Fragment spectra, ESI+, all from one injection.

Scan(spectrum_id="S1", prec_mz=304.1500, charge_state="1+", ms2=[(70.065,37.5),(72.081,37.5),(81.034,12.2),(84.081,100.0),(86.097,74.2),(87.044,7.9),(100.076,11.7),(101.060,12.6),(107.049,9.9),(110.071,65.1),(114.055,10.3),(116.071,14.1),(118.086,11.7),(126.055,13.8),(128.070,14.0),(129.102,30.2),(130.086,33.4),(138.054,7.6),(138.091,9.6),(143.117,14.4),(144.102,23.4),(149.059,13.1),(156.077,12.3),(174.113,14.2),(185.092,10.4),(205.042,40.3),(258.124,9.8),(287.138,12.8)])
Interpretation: Likely formula C12H21N3O6 ([M+H]+, ion C12H22N3O6+). Observed at 27 s.
Peak assignments: 70.065 C4H8N+ | 72.081 C4H10N+ | 81.034 C5H5O+ | 84.081 C5H10N+ | 86.097 C5H12N+ | 87.044 C4H7O2+ | 100.076 C5H10NO+ | 101.060 C5H9O2+ | 107.049 C7H7O+ | 110.071 C5H8N3+ | 114.055 C5H8NO2+ | 116.071 C5H10NO2+ | 118.086 C5H12NO2+ | 126.055 C6H8NO2+ | 128.070 C6H10NO2+ | 129.102 C6H13N2O+ | 130.086 C6H12NO2+ | 138.054 C7H8NO2+ | 138.091 C8H12NO+ | 143.117 C7H15N2O+ | 144.102 C7H14NO2+ | 149.059 C9H9O2+ | 156.077 C6H10N3O2+ | 174.113 C8H16NO3+ | 185.092 C8H13N2O3+

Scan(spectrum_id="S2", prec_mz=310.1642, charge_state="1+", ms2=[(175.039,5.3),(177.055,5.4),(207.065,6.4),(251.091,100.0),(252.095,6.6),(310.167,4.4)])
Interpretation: Sinapine, C16H24NO5, [M]+, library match (level 2). SMILES COc1cc(C=CC(=O)OCC[N+](C)(C)C)cc(OC)c1O. Class: Cinnamic acids and derivatives. Observed at 146 s.
Peak assignments: 207.065 C11H11O4+ | 251.091 C13H15O5+ (C3H9N lost) | 310.167 precursor

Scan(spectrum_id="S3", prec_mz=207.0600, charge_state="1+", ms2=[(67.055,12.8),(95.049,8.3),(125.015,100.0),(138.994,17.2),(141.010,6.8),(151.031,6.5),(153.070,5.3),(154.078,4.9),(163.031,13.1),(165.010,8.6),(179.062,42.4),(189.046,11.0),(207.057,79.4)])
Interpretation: The ion is C12H12ClO+. Likely class: Benzene and substituted derivatives. Observed at 148 s.
Peak assignments: 67.055 C5H7+ | 95.049 C6H7O+ | 125.015 C7H6Cl+ (C5H6O lost) | 138.994 C7H4ClO+ (C5H8 lost) | 141.010 C7H6ClO+ (C5H6 lost) | 151.031 C9H8Cl+ (C3H4O lost) | 153.070 C12H9+ (H3ClO lost) | 163.031 C10H8Cl+ (C2H4O lost) | 165.010 C9H6ClO+ (C3H6 lost) | 179.062 C11H12Cl+ (CO lost) | 189.046 C12H10Cl+ (H2O lost) | 207.057 precursor

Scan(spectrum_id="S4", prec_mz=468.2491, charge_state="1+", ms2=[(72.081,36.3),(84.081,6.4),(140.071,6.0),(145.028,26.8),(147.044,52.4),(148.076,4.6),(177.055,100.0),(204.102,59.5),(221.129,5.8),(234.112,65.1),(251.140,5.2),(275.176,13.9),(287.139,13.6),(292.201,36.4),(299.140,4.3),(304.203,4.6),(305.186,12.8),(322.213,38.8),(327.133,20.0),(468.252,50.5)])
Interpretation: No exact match. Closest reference: Coumaroyl,Caffeoyl-spermidine, O=C(C=Cc1ccc(O)c(O)c1)NCCCCNCCCNC(=O)C=Cc1ccc(O)cc1 ([M+H]+ 454.2336), shifted by +14.0157 (+CH2). (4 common, 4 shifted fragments) Formula C26H33N3O5, [M+H]+. Treat the relationship as a lead only. Observed at 185 s.
Peak assignments: 147.044 C9H7O2+ | 177.055 C10H9O3+ | 204.102 C12H14NO2+ | 234.112 C13H16NO3+ | 275.176 C16H23N2O2+ | 292.201 C16H26N3O2+ | 322.213 C17H28N3O3+ | 468.252 precursor

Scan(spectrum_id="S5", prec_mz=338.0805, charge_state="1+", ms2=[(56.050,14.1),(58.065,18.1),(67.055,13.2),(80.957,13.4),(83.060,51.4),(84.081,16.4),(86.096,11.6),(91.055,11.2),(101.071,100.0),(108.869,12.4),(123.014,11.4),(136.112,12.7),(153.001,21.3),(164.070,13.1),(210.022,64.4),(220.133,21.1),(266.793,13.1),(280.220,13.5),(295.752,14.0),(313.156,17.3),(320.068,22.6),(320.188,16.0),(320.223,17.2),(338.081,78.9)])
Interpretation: Likely formula C14H15N3O5S ([M+H]+, ion C14H16N3O5S+). Likely class: Benzothiazines. Observed at 188 s.
Peak assignments: 56.050 C3H6N+ | 58.065 C3H8N+ | 67.055 C5H7+ | 83.060 C4H7N2+ | 84.081 C5H10N+ | 101.071 C4H9N2O+ | 123.014 C6H5NS+• | 153.001 C7H5O2S+ | 164.070 C9H10NO2+ | 210.022 C9H8NO3S+ | 338.081 precursor

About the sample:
Organism or sample type: Mus musculus
Acquired on: Q Exactive
Preparation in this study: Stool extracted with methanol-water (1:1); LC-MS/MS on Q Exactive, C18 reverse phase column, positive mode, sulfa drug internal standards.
This injection: treatment: BBS (control); method: C18 reverse phase, positive mode, Q Exactive; extract: methanol-water (1:1); time: surgery; latitude and longitude as deposited: 42.06 N, 87.67 W; material: stool; sleep: ad libitum; strain: C57BL/6N
Dataset: ONR Primary - Stool
